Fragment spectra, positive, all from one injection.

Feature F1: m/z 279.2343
abundant, >30%: 81.0703 [C6H9+ (loss of C12H22O2)]; 95.0857 [C7H11+ (loss of C11H20O2)]; 109.1016 [C8H13+ (loss of C10H18O2)]; 123.1176 [C9H15+ (loss of C9H16O2)]
less abundant, 5-30%: 67.0549 [C5H7+]; 69.0704 [C5H9+]; 79.0542 [C6H7+]; 93.0690 [C7H9+ (loss of C11H22O2)]; 96.0893; 105.0468; 105.0702 [C8H9+ (loss of C10H22O2)]; 107.0855 [C8H11+ (loss of C10H20O2)]; 110.1021; 119.0844 [C9H11+ (loss of C9H20O2)]; 121.1020 [C9H13+ (loss of C9H18O2)]; 124.1201; 131.0859 [C10H11+ (loss of C8H20O2)]; 133.1025 [C10H13+ (loss of C8H18O2)]; 135.1171 [C10H15+ (loss of C8H16O2)]; 137.1325 [C10H17+ (loss of C8H14O2)]; 145.1013 [C11H13+ (loss of C7H18O2)]; 147.1168 [C11H15+ (loss of C7H16O2)]; 149.1306; 159.1196; 163.1488 [C12H19+ (loss of C6H12O2)]; 279.2324 [C18H31O2+ precursor]
low abundance, <5%: 82.0740; 95.0489; 149.0952; 163.1084; 173.1353; 187.1494; 191.1445 [C13H19O+ (loss of C5H12O)]
ID: [M+H]+ of FA 18:3, C18H30O2; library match, given at the level the spectrum supports. Class: fatty acid. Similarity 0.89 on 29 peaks. Elutes at 7.6 min.

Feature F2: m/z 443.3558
abundant, >30%: 443.3576 [C29H47O3+ precursor]
less abundant, 5-30%: 81.0712 [C6H9+]; 95.0863 [C7H11+]; 105.0701 [C8H9+]; 107.0856 [C8H11+]; 109.1026 [C8H13+]; 119.0866 [C9H11+]; 121.1018 [C9H13+]; 123.1188 [C9H15+]; 133.1013 [C10H13+]; 147.1191 [C11H15+]; 149.0961 [C10H13O+]; 161.1330 [C12H17+]; 163.1119 [C11H15O+]; 163.1511; 175.1488 [C13H19+]; 177.1645 [C13H21+]; 187.1472 [C14H19+]; 189.1652 [C14H21+]; 213.1647 [C16H21+]; 231.1755 [C16H23O+]; 245.1927 [C17H25O+ (loss of C12H22O2)]; 249.1855 [C16H25O2+ (loss of C13H22O)]; 285.2271; 303.2356 [C20H31O2+ (loss of C9H16O)]; 335.1898; 425.3427 [C29H45O2+ (loss of H2O)]; 426.3540; 441.2563; 441.3144
low abundance, <5%: 135.1176 [C10H15+]; 145.1035 [C11H13+]; 173.1329 [C13H17+]; 203.1820 [C15H23+]; 353.2025; 407.3308 [C29H43O+ (loss of 2 H2O)]
ID: The ion is C29H47O3+. Elutes at 6.5 min.

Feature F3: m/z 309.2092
abundant, >30%: 165.0923 [C10H13O2+ (loss of C8H16O2)]
less abundant, 5-30%: 123.0456 [C7H7O2+ (loss of C11H22O2)]; 125.0970 [C8H13O+ (loss of C10H16O3)]; 151.1127 [C10H15O+ (loss of C8H14O3)]; 166.0950; 179.1089 [C11H15O2+ (loss of C7H14O2)]; 193.1231 [C12H17O2+ (loss of C6H12O2)]
low abundance, <5%: 79.0552; 81.0699 [C6H9+]; 93.0706 [C7H9+]; 95.0496; 105.0718; 109.1013 [C8H13+]; 135.0818; 177.1287; 245.0729; 245.1890; 263.2030 [C17H27O2+ (loss of CH2O2)]; 291.1987 [C18H27O3+ (loss of H2O)]; 307.1569; 307.1968
ID: The ion is C18H29O4+. Elutes at 6.4 min.

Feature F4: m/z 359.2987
abundant, >30%: 105.0343 [C7H5O+]; 163.0773 [C10H11O2+ (loss of C14H28)]
less abundant, 5-30%: 106.0375; 164.0802
low abundance, <5%: 149.1342
ID: The ion is C24H39O2+. Elutes at 6.8 min.
Ranked candidates for C24H38O2 [M+H]+: 1-Phenyloctadecane-1,3-dione, CCCCCCCCCCCCCCCC(=O)CC(=O)c1ccccc1, p=45% | [(E)-heptadec-1-enyl] benzoate, CCCCCCCCCCCCCCCC=COC(=O)c1ccccc1, p=4% | none of these, p=51%

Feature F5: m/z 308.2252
abundant, >30%: 164.1085 [C10H14NO+ (loss of C8H16O2)]; 192.1402 [C12H18NO+ (loss of C6H12O2)]; 293.2144
less abundant, 5-30%: 79.0557 [C6H7+]; 99.0817 [C6H11O+]; 109.1020 [C8H13+ (loss of C10H17NO3)]; 122.0599 [C7H8NO+ (loss of C11H22O2)]; 125.0976 [C8H13O+ (loss of C10H17NO2)]; 131.0878 [C10H11+ (loss of C8H19NO3)]; 135.0818 [C9H11O+ (loss of C9H19NO2)]; 138.1280 [C9H16N+ (loss of C9H14O3)]; 165.1113; 178.1242 [C11H16NO+ (loss of C7H14O2)]; 193.1429; 262.2196 [C17H28NO+ (loss of CH2O2)]; 288.1980; 290.2147 [C18H28NO2+ (loss of H2O)]
low abundance, <5%: 81.0707; 91.0548; 93.0717 [C7H9+]; 95.0843 [C7H11+]; 97.1022; 107.0866; 119.0872; 133.1014 [C10H13+ (loss of C8H17NO3)]; 147.1151; 149.0964; 150.1288; 154.9450; 163.0760 [C10H11O2+ (loss of C8H19NO)]; 207.1377 [C13H19O2+ (loss of C5H11NO)]; 217.0769; 277.1304
ID: The ion is C18H30NO3+. Elutes at 6.3 min.

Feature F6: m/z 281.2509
abundant, >30%: 69.0712 [C5H9+]; 81.0704 [C6H9+]; 83.0862 [C6H11+ (loss of C12H22O2)]; 91.0559 [C7H7+ (loss of C11H26O2)]; 93.0706 [C7H9+ (loss of C11H24O2)]; 95.0866 [C7H11+ (loss of C11H22O2)]; 97.1012 [C7H13+ (loss of C11H20O2)]; 105.0711 [C8H9+ (loss of C10H24O2)]; 107.0867 [C8H11+ (loss of C10H22O2)]; 109.1025 [C8H13+ (loss of C10H20O2)]; 119.0876 [C9H11+ (loss of C9H22O2)]; 121.1016 [C9H13+ (loss of C9H20O2)]; 123.1191 [C9H15+ (loss of C9H18O2)]; 133.1025 [C10H13+ (loss of C8H20O2)]; 135.1173 [C10H15+ (loss of C8H18O2)]; 147.1194
less abundant, 5-30%: 67.0556 [C5H7+]; 79.0549 [C6H7+]; 83.0498 [C5H7O+ (loss of C13H26O)]; 85.0659 [C5H9O+ (loss of C13H24O)]; 97.0645 [C6H9O+ (loss of C12H24O)]; 105.0410; 111.0819 [C7H11O+ (loss of C11H22O)]; 111.1153 [C8H15+ (loss of C10H18O2)]; 123.0800 [C8H11O+ (loss of C10H22O)]; 137.0963 [C9H13O+ (loss of C9H20O)]; 139.1142; 149.1344 [C11H17+ (loss of C7H16O2)]; 151.1135 [C10H15O+ (loss of C8H18O)]; 161.1348; 163.1479 [C12H19+ (loss of C6H14O2)]; 165.1653 [C12H21+ (loss of C6H12O2)]; 175.1522; 245.2283 [C18H29+ (loss of 2 H2O)]; 259.1251; 263.2368 [C18H31O+ (loss of H2O)]
ID: The ion is C18H33O2+. Class: Fatty Acyls. Elutes at 6.9 min.

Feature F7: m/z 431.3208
abundant, >30%: 253.1983 [C19H25+ (loss of C8H18O4)]; 271.2088 [C19H27O+ (loss of C8H16O3)]
less abundant, 5-30%: 107.0864 [C8H11+]; 109.1017 [C8H13+]; 113.0597; 121.1028 [C9H13+]; 133.1022 [C10H13+]; 145.1028 [C11H13+]; 147.1182 [C11H15+]; 157.1029 [C12H13+]; 159.1186 [C12H15+]; 171.1184 [C13H15+]; 173.1335 [C13H17+]; 175.1133 [C12H15O+]; 254.2009; 269.1936 [C19H25O+ (loss of C8H18O3)]; 272.2120; 355.2661; 413.3100; 414.3148; 429.3075
low abundance, <5%: 85.0652; 97.0655 [C6H9O+]; 131.0863 [C10H11+]; 143.0878 [C11H11+]; 151.1133 [C10H15O+]; 158.1074; 161.1335 [C12H17+]; 163.1147; 185.1338 [C14H17+]; 197.1350 [C15H17+]; 211.1499 [C16H19+]; 255.2122; 273.2230; 429.2666; 431.3199 [C27H43O4+ precursor]
ID: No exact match. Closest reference: diosgenin, CC1CCC2(OC1)OC1CC3C4CC=C5CC(O)CCC5(C)C4CCC3(C)C1C2C ([M+H]+ 415.3207), shifted by +15.9949 (+O). That gives C27H42O4 ([M+H]+). Probably an extra oxygen (hydroxylated or oxidized form); the site is not known. The scaffold is a hypothesis. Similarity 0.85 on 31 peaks. Elutes at 6.6 min.

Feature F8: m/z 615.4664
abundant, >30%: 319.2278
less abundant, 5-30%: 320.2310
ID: The ion is C36H64NaO6+. This ion alone may not settle the call. Elutes at 7.1 min.

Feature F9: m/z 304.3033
abundant, >30%: 91.0543 [C7H7+]; 212.2391 [C14H30N+ (loss of C7H8)]; 304.3029 [C21H38N+ precursor]
less abundant, 5-30%: 81.0699 [C6H9+]; 92.0551; 93.0698 [C7H9+]; 95.0865 [C7H11+]; 105.0709 [C8H9+ (loss of C13H29N)]; 107.0854 [C8H11+ (loss of C13H27N)]; 109.1027 [C8H13+ (loss of C13H25N)]; 119.0866 [C9H11+ (loss of C12H27N)]; 121.1018 [C9H13+ (loss of C12H25N)]; 133.1020 [C10H13+ (loss of C11H25N)]; 149.0124; 159.1217; 191.1072; 207.0566; 213.0409; 213.2451; 227.0595; 232.1510; 241.0781; 242.1917; 245.0739; 249.1087; 250.1611; 259.0934; 259.1624; 271.1794; 288.2014
ID: The ion is C21H38N+. Class: Benzene and substituted derivatives. Elutes at 6.5 min.

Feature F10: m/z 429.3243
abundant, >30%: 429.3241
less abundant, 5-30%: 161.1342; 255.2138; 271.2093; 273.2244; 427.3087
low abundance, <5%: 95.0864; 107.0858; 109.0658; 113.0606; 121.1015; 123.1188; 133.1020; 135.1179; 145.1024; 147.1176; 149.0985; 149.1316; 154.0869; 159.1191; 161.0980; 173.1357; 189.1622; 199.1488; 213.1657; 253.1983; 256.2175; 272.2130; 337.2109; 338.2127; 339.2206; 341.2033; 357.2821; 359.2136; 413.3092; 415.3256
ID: No annotation. Elutes at 6.9 min.

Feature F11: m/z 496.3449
abundant, >30%: 184.0750
less abundant, 5-30%: 104.1078 [C5H14NO+]; 125.0007 [C2H6O4P+]; 185.0789; 493.3214; 496.3453 [C24H51NO7P+ precursor]
low abundance, <5%: 86.0974 [C5H12N+]; 258.1148; 313.2805; 437.2032; 478.3341 [C24H49NO6P+ (loss of H2O)]; 493.2814
ID: lysophosphatidylcholine; LPC 16:0; C24H50NO7P; [M+H]+. Elutes at 6.5 min.

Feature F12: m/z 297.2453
abundant, >30%: 81.0704 [C6H9+]; 95.0860 [C7H11+]; 109.1012 [C8H13+ (loss of C10H20O3)]; 169.1241 [C10H17O2+ (loss of C8H16O)]
less abundant, 5-30%: 67.0555 [C5H7+]; 79.0553 [C6H7+]; 83.0505 [C5H7O+]; 83.0846 [C6H11+]; 91.0544 [C7H7+]; 93.0703 [C7H9+]; 97.0654 [C6H9O+]; 97.1018 [C7H13+]; 105.0711 [C8H9+ (loss of C10H24O3)]; 107.0863 [C8H11+ (loss of C10H22O3)]; 119.0856 [C9H11+ (loss of C9H22O3)]; 121.1014 [C9H13+ (loss of C9H20O3)]; 123.1169 [C9H15+ (loss of C9H18O3)]; 131.0860 [C10H11+ (loss of C8H22O3)]; 133.1029 [C10H13+ (loss of C8H20O3)]; 135.1174 [C10H15+ (loss of C8H18O3)]; 139.1128 [C9H15O+ (loss of C9H18O2)]; 145.1027 [C11H13+ (loss of C7H20O3)]; 147.1181 [C11H15+ (loss of C7H18O3)]; 149.1334 [C11H17+ (loss of C7H16O3)]; 153.1293 [C10H17O+ (loss of C8H16O2)]; 155.1449 [C10H19O+ (loss of C8H14O2)]; 159.1188 [C12H15+ (loss of C6H18O3)]; 161.1331 [C12H17+ (loss of C6H16O3)]; 167.1450 [C11H19O+ (loss of C7H14O2)]; 169.1590 [C11H21O+ (loss of C7H12O2)]; 170.1272; 183.1395 [C11H19O2+ (loss of C7H14O)]; 227.0615; 251.2389 [C17H31O+ (loss of CH2O2)]; 255.2131; 279.2335 [C18H31O2+ (loss of H2O)]
ID: The ion is C18H33O3+. Elutes at 7.0 min.

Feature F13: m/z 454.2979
abundant, >30%: 155.0118; 313.2779 [C19H37O3+ (loss of C2H8NO4P)]
less abundant, 5-30%: 98.9854 [H4O4P+]; 109.1020 [C8H13+]; 121.1017 [C9H13+]; 145.1027 [C11H13+]; 173.0208 [C3H10O6P+]; 229.0500; 282.2807 [C18H36NO+ (loss of C3H9O6P)]; 314.2795; 351.1914 [C16H32O6P+ (loss of C5H13NO)]; 369.1982; 451.2756
low abundance, <5%: 83.0864; 95.0863 [C7H11+]; 105.0706; 133.1003; 151.1121; 283.2889; 451.2359; 452.2724; 452.3118
ID: Lipid: LPE 16:0 (C21H44NO7P, [M+H]+). Elutes at 6.4 min.

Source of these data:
Species: Homo sapiens
Instrument: impact
Study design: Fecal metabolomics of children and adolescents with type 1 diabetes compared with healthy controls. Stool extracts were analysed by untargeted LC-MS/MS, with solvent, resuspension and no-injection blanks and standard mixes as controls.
Clinical group: type 1 diabetes
Material: feces
Method: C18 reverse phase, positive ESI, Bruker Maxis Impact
Extract: methanol-water (1:1)
Title: SEED Grants - - Fecal
Keywords: GNPS, SEED Grants, Metabolomics, Fecal
